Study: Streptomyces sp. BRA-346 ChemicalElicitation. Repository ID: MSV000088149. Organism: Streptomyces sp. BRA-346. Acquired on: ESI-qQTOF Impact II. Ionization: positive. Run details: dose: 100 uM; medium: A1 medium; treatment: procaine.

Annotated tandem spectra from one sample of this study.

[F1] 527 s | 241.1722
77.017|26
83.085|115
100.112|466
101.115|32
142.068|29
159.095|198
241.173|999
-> N,N'-Dicyclohexylthiourea, C13H24N2S, [M+H]+, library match (level 2). SMILES S=C(NC1CCCCC1)NC1CCCCC1 No standard was run, so an isomer is possible.
Annotated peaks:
83.085 C6H11+ (piece *C1CCCCC1)
100.112 C6H14N+ (piece *NC1CCCCC1)
159.095 C7H15N2S+ (piece *NC(=S)NC1CCCCC1)
241.173 C13H25N2S+ precursor

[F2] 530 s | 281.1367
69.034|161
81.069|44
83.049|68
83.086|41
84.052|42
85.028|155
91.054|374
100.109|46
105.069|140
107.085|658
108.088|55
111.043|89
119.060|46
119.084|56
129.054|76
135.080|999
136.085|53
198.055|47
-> Ion formula C15H21O5+; adduct and structure open. (p = 0.99).
Annotated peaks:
69.034 C4H5O+
81.069 C6H9+
83.049 C5H7O+
83.086 C6H11+
85.028 C4H5O2+
91.054 C7H7+
105.069 C8H9+
107.085 C8H11+
111.043 C6H7O2+
119.084 C9H11+
129.054 C6H9O3+
135.080 C9H11O+
Candidates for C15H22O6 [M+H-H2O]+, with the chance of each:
Cc1ccc(C2OC(CO)C(O)C(C(O)CO)O2)cc1C (0.09)
Cc1ccc(C2OCC(O)C(C(O)C(O)CO)O2)c(C)c1 (0.05)
other (0.86)

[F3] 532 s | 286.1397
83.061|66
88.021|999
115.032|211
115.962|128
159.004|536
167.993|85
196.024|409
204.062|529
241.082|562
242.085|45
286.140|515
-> Ion C13H24N3S2+, likely [M+H]+ of C13H23N3S2; structure open. (p = 0.90).
Annotated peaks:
83.061 C4H7N2+
88.021 C3H6NS+
115.032 C4H7N2S+
115.962 C3H2NS2+
159.004 C5H7N2S2+
204.062 C7H14N3S2+ (loss of C6H10)
241.082 C11H17N2S2+ (loss of C2H7N)
286.140 C13H24N3S2+ precursor
Candidates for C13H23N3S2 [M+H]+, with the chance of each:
CN(C)C(=S)C(=NC1CCCCC1)C(=S)N(C)C (in silico) (0.19)
other (0.81)

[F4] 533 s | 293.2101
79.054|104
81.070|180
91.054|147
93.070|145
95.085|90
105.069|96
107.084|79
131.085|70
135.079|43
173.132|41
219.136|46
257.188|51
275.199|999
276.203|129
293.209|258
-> Ion formula C18H29O3+; adduct and structure open. (p = 1.00).
Annotated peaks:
79.054 C6H7+
81.070 C6H9+
91.054 C7H7+
93.070 C7H9+
95.085 C7H11+
105.069 C8H9+
107.084 C8H11+
131.085 C10H11+
135.079 C9H11O+
173.132 C13H17+
219.136 C14H19O2+ (loss of C4H10O)
257.188 C18H25O+ (loss of 2 H2O)
275.199 C18H27O2+ (loss of H2O)
293.209 C18H29O3+ precursor
Candidates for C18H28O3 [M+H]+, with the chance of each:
8-[3-oxo-2-[(E)-pent-2-enyl]cyclopenten-1-yl]octanoic acid, CCC=CCC1=C(CCCCCCCC(=O)O)CCC1=O (0.30)
10-OPDA, CCC=CCC1C=CC(=O)C1CCCCCCCC(=O)O (0.08)
other (0.62)

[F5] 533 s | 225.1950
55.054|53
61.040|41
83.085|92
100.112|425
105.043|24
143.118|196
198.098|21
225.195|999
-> [M+H]+ of C13H24N2O: Dicyclohexylurea, O=C(NC1CCCCC1)NC1CCCCC1. (p = 0.98).
Annotated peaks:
55.054 C4H7+
83.085 C6H11+ (piece *C1CCCCC1)
100.112 C6H14N+ (piece *NC1CCCCC1)
143.118 C7H15N2O+ (piece *NC(=O)NC1CCCCC1)
225.195 C13H25N2O+ precursor
Candidates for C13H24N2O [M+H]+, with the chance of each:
Dicyclohexylurea, O=C(NC1CCCCC1)NC1CCCCC1 (0.98)
other (0.02)

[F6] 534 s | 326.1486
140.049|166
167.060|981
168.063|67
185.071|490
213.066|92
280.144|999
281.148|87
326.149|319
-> Ion C18H20N3O3+, likely [M+H]+ of C18H19N3O3; structure open. (p = 1.00).
Annotated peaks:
140.049 C10H6N+
167.060 C11H7N2+
185.071 C11H9N2O+
213.066 C12H9N2O2+
280.144 C17H18N3O+ (loss of CH2O2)
326.149 C18H20N3O3+ precursor
Candidates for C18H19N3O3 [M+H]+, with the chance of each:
CCC(C)C(NC(=O)c1cc2c(cn1)[nH]c1ccccc12)C(=O)O (0.12)
CCC(C)C(NC(=O)c1nccc2c1[nH]c1ccccc12)C(=O)O (in silico) (0.09)
CC(C)CC(NC(=O)c1cc2c(cn1)[nH]c1ccccc12)C(=O)O (0.05)
other (0.74)

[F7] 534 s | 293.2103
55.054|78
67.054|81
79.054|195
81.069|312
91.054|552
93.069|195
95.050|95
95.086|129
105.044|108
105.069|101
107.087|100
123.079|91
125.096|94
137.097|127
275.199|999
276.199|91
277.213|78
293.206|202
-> Ion formula C18H29O3+; adduct and structure open. (p = 1.00).
Annotated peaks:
55.054 C4H7+
67.054 C5H7+
79.054 C6H7+
81.069 C6H9+
91.054 C7H7+
93.069 C7H9+
95.050 C6H7O+
95.086 C7H11+
105.069 C8H9+
123.079 C8H11O+
125.096 C8H13O+
275.199 C18H27O2+ (loss of H2O)

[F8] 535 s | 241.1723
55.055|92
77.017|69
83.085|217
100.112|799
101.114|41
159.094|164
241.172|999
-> Level 2: N,N'-Dicyclohexylthiourea | C13H24N2S | [M+H]+ | S=C(NC1CCCCC1)NC1CCCCC1.
Annotated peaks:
55.055 C4H7+
83.085 C6H11+ (piece *C1CCCCC1)
100.112 C6H14N+ (piece *NC1CCCCC1)
159.094 C7H15N2S+ (piece *NC(=S)NC1CCCCC1)
241.172 C13H25N2S+ precursor

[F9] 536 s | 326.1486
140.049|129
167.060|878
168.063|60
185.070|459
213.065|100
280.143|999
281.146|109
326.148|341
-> Ion C18H20N3O3+, likely [M+H]+ of C18H19N3O3; structure open. (p = 1.00).
Annotated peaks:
140.049 C10H6N+
167.060 C11H7N2+
185.070 C11H9N2O+
213.065 C12H9N2O2+
280.143 C17H18N3O+ (loss of CH2O2)
326.148 C18H20N3O3+ precursor
Candidates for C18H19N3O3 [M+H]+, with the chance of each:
CCC(C)C(NC(=O)c1cc2c(cn1)[nH]c1ccccc12)C(=O)O (0.12)
CCC(C)C(NC(=O)c1nccc2c1[nH]c1ccccc12)C(=O)O (in silico) (0.09)
CC(C)CC(NC(=O)c1cc2c(cn1)[nH]c1ccccc12)C(=O)O (0.05)
other (0.74)

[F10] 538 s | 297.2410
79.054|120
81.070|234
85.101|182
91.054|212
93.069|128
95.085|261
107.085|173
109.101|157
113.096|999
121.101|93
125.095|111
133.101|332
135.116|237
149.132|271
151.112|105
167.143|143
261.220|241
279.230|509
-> Ion formula C18H33O3+; adduct and structure open. (p = 1.00).
Annotated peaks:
79.054 C6H7+
81.070 C6H9+
85.101 C6H13+
91.054 C7H7+
93.069 C7H9+
95.085 C7H11+
107.085 C8H11+
109.101 C8H13+
113.096 C7H13O+
121.101 C9H13+
125.095 C8H13O+
133.101 C10H13+
135.116 C10H15+
149.132 C11H17+
151.112 C10H15O+
167.143 C11H19O+
261.220 C18H29O+ (loss of 2 H2O)
279.230 C18H31O2+ (loss of H2O)

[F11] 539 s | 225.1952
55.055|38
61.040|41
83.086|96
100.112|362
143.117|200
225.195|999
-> [M+H]+ of C13H24N2O: Dicyclohexylurea, O=C(NC1CCCCC1)NC1CCCCC1. (p = 0.99).
Annotated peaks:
83.086 C6H11+ (piece *C1CCCCC1)
100.112 C6H14N+ (piece *NC1CCCCC1)
143.117 C7H15N2O+ (piece *NC(=O)NC1CCCCC1)
225.195 C13H25N2O+ precursor
Candidates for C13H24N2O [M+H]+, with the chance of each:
Dicyclohexylurea, O=C(NC1CCCCC1)NC1CCCCC1 (0.99)
other (0.01)

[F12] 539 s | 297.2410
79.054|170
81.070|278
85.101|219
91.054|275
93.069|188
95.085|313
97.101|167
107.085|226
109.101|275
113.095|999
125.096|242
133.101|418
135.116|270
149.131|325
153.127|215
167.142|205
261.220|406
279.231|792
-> Ion formula C18H33O3+; adduct and structure open. Class: Fatty Acyls. (p = 1.00).
Annotated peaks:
79.054 C6H7+
81.070 C6H9+
85.101 C6H13+
91.054 C7H7+
93.069 C7H9+
95.085 C7H11+
97.101 C7H13+
107.085 C8H11+
109.101 C8H13+
113.095 C7H13O+
125.096 C8H13O+
133.101 C10H13+
135.116 C10H15+
149.131 C11H17+
153.127 C10H17O+
167.142 C11H19O+
261.220 C18H29O+ (loss of 2 H2O)
279.231 C18H31O2+ (loss of H2O)

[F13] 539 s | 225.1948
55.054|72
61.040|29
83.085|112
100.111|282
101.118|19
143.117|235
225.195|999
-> [M+H]+ of Dicyclohexylurea (C13H24N2O); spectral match. O=C(NC1CCCCC1)NC1CCCCC1 Regioisomers cannot be ruled out by MS2.
Annotated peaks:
55.054 C4H7+
83.085 C6H11+ (piece *C1CCCCC1)
100.111 C6H14N+ (piece *NC1CCCCC1)
143.117 C7H15N2O+ (piece *NC(=O)NC1CCCCC1)
225.195 C13H25N2O+ precursor

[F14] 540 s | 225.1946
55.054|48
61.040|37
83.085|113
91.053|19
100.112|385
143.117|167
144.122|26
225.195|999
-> [M+H]+ of C13H24N2O: Dicyclohexylurea, O=C(NC1CCCCC1)NC1CCCCC1. Class: Organic carbonic acids and derivatives. (p = 0.99).
Annotated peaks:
55.054 C4H7+
83.085 C6H11+ (piece *C1CCCCC1)
91.053 C7H7+
100.112 C6H14N+ (piece *NC1CCCCC1)
143.117 C7H15N2O+ (piece *NC(=O)NC1CCCCC1)
225.195 C13H25N2O+ precursor
Candidates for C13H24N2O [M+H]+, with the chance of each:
Dicyclohexylurea, O=C(NC1CCCCC1)NC1CCCCC1 (0.99)
other (0.01)

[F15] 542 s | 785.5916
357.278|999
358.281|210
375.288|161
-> Ion formula C48H81O8+; adduct and structure open. (p = 1.00).
Annotated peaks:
357.278 C24H37O2+
375.288 C24H39O3+
Candidates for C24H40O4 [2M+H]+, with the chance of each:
ChenoDeoxyCholic acid, CC(CCC(=O)O)C1CCC2C3C(O)CC4CC(O)CCC4(C)C3CCC12C (0.30)
Hyodeoxycholic acid, CC(CCC(=O)O)C1CCC2C3CC(O)C4CC(O)CCC4(C)C3CCC12C (0.06)
other (0.64)

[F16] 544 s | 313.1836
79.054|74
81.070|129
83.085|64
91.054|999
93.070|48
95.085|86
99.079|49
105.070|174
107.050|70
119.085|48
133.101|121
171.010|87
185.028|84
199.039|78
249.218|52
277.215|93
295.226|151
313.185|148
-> Ion C17H29O3S+, likely [M+H]+ of C17H28O3S; structure open. (p = 0.95).
Annotated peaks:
79.054 C6H7+
81.070 C6H9+
83.085 C6H11+
91.054 C7H7+
93.070 C7H9+
95.085 C7H11+
99.079 C6H11O+
105.070 C8H9+
107.050 C7H7O+
119.085 C9H11+
133.101 C10H13+
171.010 C7H7O3S+
313.185 C17H29O3S+ precursor
Candidates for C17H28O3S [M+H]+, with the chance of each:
4-undecylbenzenesulfonic acid, CCCCCCCCCCCc1ccc(S(=O)(=O)O)cc1 (0.51)
other (0.49)

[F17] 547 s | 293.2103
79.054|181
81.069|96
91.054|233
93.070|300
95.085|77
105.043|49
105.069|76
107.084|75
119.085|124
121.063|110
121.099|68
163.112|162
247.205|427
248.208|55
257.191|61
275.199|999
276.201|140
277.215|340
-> Ion formula C18H29O3+; adduct and structure open. (p = 1.00).
Annotated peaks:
79.054 C6H7+
81.069 C6H9+
91.054 C7H7+
93.070 C7H9+
95.085 C7H11+
105.069 C8H9+
107.084 C8H11+
119.085 C9H11+
121.063 C8H9O+
163.112 C11H15O+
247.205 C17H27O+ (loss of CH2O2)
257.191 C18H25O+ (loss of 2 H2O)
275.199 C18H27O2+ (loss of H2O)
Candidates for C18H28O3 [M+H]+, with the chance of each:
FA 18:4+1O, CCC=CCC1C(=O)C=CC1CCCCCCCC(=O)O (0.18)
10-OPDA, CCC=CCC1C=CC(=O)C1CCCCCCCC(=O)O (0.15)
other (0.67)

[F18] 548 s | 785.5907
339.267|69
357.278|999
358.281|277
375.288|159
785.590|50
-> Ion formula C48H81O8+; adduct and structure open. Class: Steroids and steroid derivatives. (p = 1.00).
Annotated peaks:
339.267 C24H35O+
357.278 C24H37O2+
375.288 C24H39O3+
785.590 C48H81O8+ precursor
Candidates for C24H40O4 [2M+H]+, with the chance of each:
ChenoDeoxyCholic acid, CC(CCC(=O)O)C1CCC2C3C(O)CC4CC(O)CCC4(C)C3CCC12C (0.30)
Hyodeoxycholic acid, CC(CCC(=O)O)C1CCC2C3CC(O)C4CC(O)CCC4(C)C3CCC12C (0.06)
other (0.64)

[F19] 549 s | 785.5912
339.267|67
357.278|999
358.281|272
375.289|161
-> Ion formula C48H81O8+; adduct and structure open. (p = 1.00).
Annotated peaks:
339.267 C24H35O+
357.278 C24H37O2+
375.289 C24H39O3+
Candidates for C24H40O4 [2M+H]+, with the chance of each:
ChenoDeoxyCholic acid, CC(CCC(=O)O)C1CCC2C3C(O)CC4CC(O)CCC4(C)C3CCC12C (0.30)
Hyodeoxycholic acid, CC(CCC(=O)O)C1CCC2C3CC(O)C4CC(O)CCC4(C)C3CCC12C (0.06)
other (0.64)

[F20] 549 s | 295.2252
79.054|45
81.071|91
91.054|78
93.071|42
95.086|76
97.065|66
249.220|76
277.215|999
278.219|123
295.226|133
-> Ion formula C18H31O3+; adduct and structure open. (p = 1.00).
Annotated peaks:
79.054 C6H7+
81.071 C6H9+
91.054 C7H7+
95.086 C7H11+
97.065 C6H9O+
249.220 C17H29O+ (loss of CH2O2)
277.215 C18H29O2+ (loss of H2O)
295.226 C18H31O3+ precursor

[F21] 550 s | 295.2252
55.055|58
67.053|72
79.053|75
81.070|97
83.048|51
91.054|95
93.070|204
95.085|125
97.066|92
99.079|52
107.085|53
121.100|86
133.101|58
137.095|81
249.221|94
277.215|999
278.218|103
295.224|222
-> Ion formula C18H31O3+; adduct and structure open. (p = 1.00).
Annotated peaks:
55.055 C4H7+
67.053 C5H7+
79.053 C6H7+
81.070 C6H9+
83.048 C5H7O+
91.054 C7H7+
93.070 C7H9+
95.085 C7H11+
99.079 C6H11O+
107.085 C8H11+
121.100 C9H13+
133.101 C10H13+
137.095 C9H13O+
249.221 C17H29O+ (loss of CH2O2)
277.215 C18H29O2+ (loss of H2O)
295.224 C18H31O3+ precursor

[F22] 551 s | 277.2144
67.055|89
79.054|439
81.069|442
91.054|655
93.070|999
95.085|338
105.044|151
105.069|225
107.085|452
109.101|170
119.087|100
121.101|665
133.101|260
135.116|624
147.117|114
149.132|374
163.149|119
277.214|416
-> Ion formula C18H29O2+; adduct and structure open. (p = 1.00).
Annotated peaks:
67.055 C5H7+
79.054 C6H7+
81.069 C6H9+
91.054 C7H7+
93.070 C7H9+
95.085 C7H11+
105.069 C8H9+
107.085 C8H11+
109.101 C8H13+
121.101 C9H13+
133.101 C10H13+
135.116 C10H15+
147.117 C11H15+
149.132 C11H17+
277.214 C18H29O2+ precursor

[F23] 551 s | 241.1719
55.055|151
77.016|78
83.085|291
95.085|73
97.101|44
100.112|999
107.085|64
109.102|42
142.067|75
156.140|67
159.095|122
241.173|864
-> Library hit: N,N'-Dicyclohexylthiourea; C13H24N2S; [M+H]+; S=C(NC1CCCCC1)NC1CCCCC1. Regioisomers cannot be ruled out by MS2.
Annotated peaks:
55.055 C4H7+
83.085 C6H11+ (piece *C1CCCCC1)
100.112 C6H14N+ (piece *NC1CCCCC1)
159.095 C7H15N2S+ (piece *NC(=S)NC1CCCCC1)
241.173 C13H25N2S+ precursor

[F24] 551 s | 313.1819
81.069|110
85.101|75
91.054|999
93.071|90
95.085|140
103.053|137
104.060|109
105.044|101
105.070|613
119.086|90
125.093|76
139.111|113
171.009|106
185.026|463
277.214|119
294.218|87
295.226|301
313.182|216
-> Ion C17H29O3S+, likely [M+H]+ of C17H28O3S; structure open. (p = 0.95).
Annotated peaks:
81.069 C6H9+
85.101 C6H13+
91.054 C7H7+
93.071 C7H9+
95.085 C7H11+
103.053 C8H7+
105.070 C8H9+
119.086 C9H11+
139.111 C9H15O+
185.026 C8H9O3S+
313.182 C17H29O3S+ precursor
Candidates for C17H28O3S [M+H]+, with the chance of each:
4-undecylbenzenesulfonic acid, CCCCCCCCCCCc1ccc(S(=O)(=O)O)cc1 (0.51)
other (0.49)

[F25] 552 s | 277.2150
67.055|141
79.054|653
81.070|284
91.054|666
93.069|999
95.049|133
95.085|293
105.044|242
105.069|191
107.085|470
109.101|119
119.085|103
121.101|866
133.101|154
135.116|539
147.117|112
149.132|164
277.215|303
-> Ion formula C18H29O2+; adduct and structure open. (p = 1.00).
Annotated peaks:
67.055 C5H7+
79.054 C6H7+
81.070 C6H9+
91.054 C7H7+
93.069 C7H9+
95.049 C6H7O+
95.085 C7H11+
105.069 C8H9+
107.085 C8H11+
109.101 C8H13+
119.085 C9H11+
121.101 C9H13+
133.101 C10H13+
135.116 C10H15+
147.117 C11H15+
149.132 C11H17+
277.215 C18H29O2+ precursor

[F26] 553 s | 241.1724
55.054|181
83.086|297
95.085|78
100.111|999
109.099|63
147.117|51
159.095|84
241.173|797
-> Ion formula C13H25N2S+; adduct and structure open. (p = 1.00).
Annotated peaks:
55.054 C4H7+
83.086 C6H11+
95.085 C7H11+
100.111 C6H14N+
147.117 C11H15+ (loss of C2H10N2S)
159.095 C7H15N2S+ (loss of C6H10)
241.173 C13H25N2S+ precursor

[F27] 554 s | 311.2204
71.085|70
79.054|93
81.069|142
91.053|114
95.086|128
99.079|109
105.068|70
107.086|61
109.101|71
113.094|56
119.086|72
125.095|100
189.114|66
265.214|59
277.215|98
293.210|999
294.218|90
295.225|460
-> Ion formula C18H31O4+; adduct and structure open. (p = 1.00).
Annotated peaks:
71.085 C5H11+
79.054 C6H7+
81.069 C6H9+
91.053 C7H7+
95.086 C7H11+
99.079 C6H11O+
107.086 C8H11+
109.101 C8H13+
119.086 C9H11+
125.095 C8H13O+
265.214 C17H29O2+ (loss of CH2O2)
293.210 C18H29O3+ (loss of H2O)

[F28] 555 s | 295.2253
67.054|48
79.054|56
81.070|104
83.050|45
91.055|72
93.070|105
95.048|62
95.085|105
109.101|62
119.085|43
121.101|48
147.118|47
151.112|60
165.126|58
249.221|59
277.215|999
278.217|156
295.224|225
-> Ion formula C18H31O3+; adduct and structure open. (p = 1.00) May be an in-source fragment of F27.
Annotated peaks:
67.054 C5H7+
79.054 C6H7+
81.070 C6H9+
83.050 C5H7O+
91.055 C7H7+
93.070 C7H9+
95.048 C6H7O+
95.085 C7H11+
109.101 C8H13+
119.085 C9H11+
121.101 C9H13+
151.112 C10H15O+
165.126 C11H17O+
249.221 C17H29O+ (loss of CH2O2)
277.215 C18H29O2+ (loss of H2O)
295.224 C18H31O3+ precursor

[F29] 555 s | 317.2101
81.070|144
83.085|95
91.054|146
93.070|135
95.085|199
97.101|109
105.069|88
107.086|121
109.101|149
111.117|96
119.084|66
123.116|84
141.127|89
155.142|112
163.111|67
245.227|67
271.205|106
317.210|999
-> Ion formula C20H29O3+; adduct and structure open. (p = 1.00).
Annotated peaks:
81.070 C6H9+
83.085 C6H11+
91.054 C7H7+
93.070 C7H9+
95.085 C7H11+
97.101 C7H13+
105.069 C8H9+
107.086 C8H11+
109.101 C8H13+
111.117 C8H15+
119.084 C9H11+
123.116 C9H15+
141.127 C9H17O+
155.142 C10H19O+
163.111 C11H15O+
245.227 C18H29+ (loss of C2O3)
271.205 C19H27O+ (loss of CH2O2)
317.210 C20H29O3+ precursor
